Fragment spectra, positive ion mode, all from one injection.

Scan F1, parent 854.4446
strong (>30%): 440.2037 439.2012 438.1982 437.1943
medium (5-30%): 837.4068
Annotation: No confident match or formula. Retention 0.7 min.

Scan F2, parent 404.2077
strong (>30%): 404.2083 [C22H30NO6+ (precursor)] 387.1814 [C22H27O6+ loss of NH3] 121.0644 [C8H9O+] 105.0699 [C8H9+]
medium (5-30%): 369.1700 [C22H25O5+ loss of H2O + NH3] 281.1018 [C14H17O6+] 267.1228 [C14H19O5+] 147.0646 [C6H11O4+] 129.0539 [C6H9O3+]
weak (<5%): 93.0697 [C7H9+] 69.0345 [C4H5O+]
Annotation: Likely formula C22H26O6 ([M+NH4]+, ion C22H30NO6+). Estimated probability 0.99. Retention 0.5 min.
Ranked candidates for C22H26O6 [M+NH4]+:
Cc1ccc(C2OC3COC(c4ccc(C)cc4)OC3C(C(O)CO)O2)cc1 0.47
Cc1cccc(C2OC3COC(c4cccc(C)c4)OC3C(C(O)CO)O2)c1 0.06
Cc1ccccc1C1OC2COC(c3ccccc3C)OC2C(C(O)CO)O1 0.05
Cc1ccc(C2OCC(C3OC(c4ccc(C)cc4)OC3C(O)CO)O2)cc1 0.04
something else 0.38

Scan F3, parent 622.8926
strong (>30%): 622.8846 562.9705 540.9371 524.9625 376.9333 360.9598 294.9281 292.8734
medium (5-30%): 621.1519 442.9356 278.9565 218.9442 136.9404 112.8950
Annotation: Unknown. Retention 0.5 min.

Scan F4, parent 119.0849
strong (>30%): 119.0855 [C9H11+ (precursor)] 91.0551 [C7H7+ loss of C2H4]
medium (5-30%): 117.0691 115.0547 104.0613 [C8H8+•] 103.0545 [C8H7+ loss of CH4] 79.0548 [C6H7+ loss of C3H4] 78.0476 77.0400 65.0402
weak (<5%): 102.0934 60.0452 51.0251 50.0162
Annotation: Composition C9H11+; not identified further. Class: Benzene and substituted derivatives. Estimated probability 1.00. Retention 0.7 min.

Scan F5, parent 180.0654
strong (>30%): 180.0628 105.0323 [C7H5O+ loss of C2H5NO2] 77.0388 [C6H5+]
weak (<5%): 51.0249
Annotation: Composition C9H10NO3+; not identified further. Class: Benzene and substituted derivatives. Estimated probability 0.98. Retention 0.4 min.

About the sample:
Organism or sample type: Mus musculus
Sample metadata: strain: C57BL/6; treatment: high-fat diet, diet reversed to control; material: plasma; time: 24 weeks of age
Dataset: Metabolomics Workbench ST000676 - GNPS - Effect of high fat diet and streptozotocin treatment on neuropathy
Keywords: Metabolomics Workbench, ST000676, MS analysis
Repository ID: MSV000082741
